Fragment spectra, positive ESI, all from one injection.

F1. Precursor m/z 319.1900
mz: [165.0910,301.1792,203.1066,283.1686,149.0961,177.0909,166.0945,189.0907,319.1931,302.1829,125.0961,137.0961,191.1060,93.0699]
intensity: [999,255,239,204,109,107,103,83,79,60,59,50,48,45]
ion: ["C10H13O2+","C19H25O3+","C13H15O2+","C19H23O2+","C10H13O+","C11H13O2+",null,"C12H13O2+","precursor",null,"C8H13O+","C9H13O+","C12H15O2+","C7H9+"]
-> Composition C19H27O4+; not identified further. Confidence 1.00. RT 257 s.

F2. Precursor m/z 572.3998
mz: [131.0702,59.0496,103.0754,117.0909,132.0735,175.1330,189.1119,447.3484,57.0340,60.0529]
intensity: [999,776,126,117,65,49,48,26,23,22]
ion: ["C6H11O3+","C3H7O+","C5H11O2+","C6H13O2+",null,"C9H19O3+","C9H17O4+",null,null,null]
-> Likely formula C27H54O11 ([M+NH4]+, ion C27H58NO11+). Confidence 0.98. RT 257 s.
Structure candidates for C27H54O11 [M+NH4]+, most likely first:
  CC(O)COC(C)COC(C)COC(C)COC(C)COC(C)COC(C)COC(C)COC(C)C(=O)O (in silico), p=0.10
  CC(O)COC(C)COC(C)COC(C)C(=O)OC(C)COC(C)COC(C)COC(C)COC(C)CO, p=0.08
  CC(O)COC(C)COC(C)COC(C)COC(C)COC(C)COC(C)COC(C)COCCC(=O)O, p=0.07
  not listed, p=0.75

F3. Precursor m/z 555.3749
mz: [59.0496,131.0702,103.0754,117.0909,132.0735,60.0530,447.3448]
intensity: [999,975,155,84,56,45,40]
ion: ["C3H7O+","C6H11O3+",null,"C6H13O2+",null,null,null]
-> Level 3: related to the [M+H]+ ion of PPG (9), CC(O)COC(C)COC(C)COC(C)COC(C)COC(C)COC(C)COC(C)COC(C)CO, with +O -H2 (+13.9793 Da). 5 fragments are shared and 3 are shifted. Likely C27H54O11, observed as [M+H]+. Likely change: CH2 oxidized to a carbonyl. The scaffold is a hypothesis. RT 259 s.

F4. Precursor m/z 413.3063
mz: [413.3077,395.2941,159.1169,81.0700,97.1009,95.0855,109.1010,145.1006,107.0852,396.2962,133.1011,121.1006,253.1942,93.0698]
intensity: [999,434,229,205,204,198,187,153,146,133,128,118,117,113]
ion: ["precursor","C27H39O2+","C12H15+","C6H9+","C7H13+","C7H11+","C8H13+","C11H13+","C8H11+",null,"C10H13+","C9H13+","C19H25+","C7H9+"]
-> Composition C27H41O3+; not identified further. Class: Steroids and steroid derivatives. Confidence 1.00. RT 259 s.

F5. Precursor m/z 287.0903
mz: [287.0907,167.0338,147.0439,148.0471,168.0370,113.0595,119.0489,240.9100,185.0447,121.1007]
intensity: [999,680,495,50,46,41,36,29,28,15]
ion: ["precursor","C8H7O4+","C9H7O2+",null,null,null,"C8H7O+",null,null,null]
-> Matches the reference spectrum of Sakuranetin. Formula C16H14O5, ion [M+H]+, structure COc1cc(O)c2c(c1)OC(c1ccc(O)cc1)CC2=O. RT 259 s.

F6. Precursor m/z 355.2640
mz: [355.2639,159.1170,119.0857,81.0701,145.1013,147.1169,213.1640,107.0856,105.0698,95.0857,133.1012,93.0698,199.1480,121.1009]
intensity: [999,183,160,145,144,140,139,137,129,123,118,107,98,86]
ion: ["precursor","C12H15+","C9H11+","C6H9+","C11H13+","C11H15+","C16H21+","C8H11+","C8H9+","C7H11+","C10H13+","C7H9+","C15H19+","C9H13+"]
-> Composition C24H35O2+; not identified further. Confidence 1.00. RT 260 s.

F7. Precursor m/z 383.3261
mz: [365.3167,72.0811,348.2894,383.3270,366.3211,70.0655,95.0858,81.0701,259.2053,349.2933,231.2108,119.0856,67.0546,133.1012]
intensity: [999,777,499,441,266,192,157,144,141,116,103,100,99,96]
ion: ["C22H41N2O2+","C4H10N+","C22H38NO2+","precursor",null,"C4H8N+","C7H11+","C6H9+",null,null,null,"C9H11+","C5H7+","C10H13+"]
-> Likely formula C22H42N2O3 ([M+H]+, ion C22H43N2O3+). Confidence 0.96. RT 261 s.

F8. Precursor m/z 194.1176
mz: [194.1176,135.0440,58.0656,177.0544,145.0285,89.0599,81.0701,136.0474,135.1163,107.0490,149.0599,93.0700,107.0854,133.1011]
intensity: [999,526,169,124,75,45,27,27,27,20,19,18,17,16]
ion: ["precursor","C8H7O2+","C3H8N+",null,null,null,"C6H9+",null,"C10H15+",null,null,null,null,null]
-> Composition C11H16NO2+; not identified further. Confidence 1.00. RT 262 s.
Structure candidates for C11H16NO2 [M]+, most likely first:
  (4-carboxyphenyl)methyl-trimethylazanium, C[N+](C)(C)Cc1ccc(C(=O)O)cc1, p=0.15
  not listed, p=0.85

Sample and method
Sample origin: Mus musculus
Mass spectrometer: Q Exactive
Preparation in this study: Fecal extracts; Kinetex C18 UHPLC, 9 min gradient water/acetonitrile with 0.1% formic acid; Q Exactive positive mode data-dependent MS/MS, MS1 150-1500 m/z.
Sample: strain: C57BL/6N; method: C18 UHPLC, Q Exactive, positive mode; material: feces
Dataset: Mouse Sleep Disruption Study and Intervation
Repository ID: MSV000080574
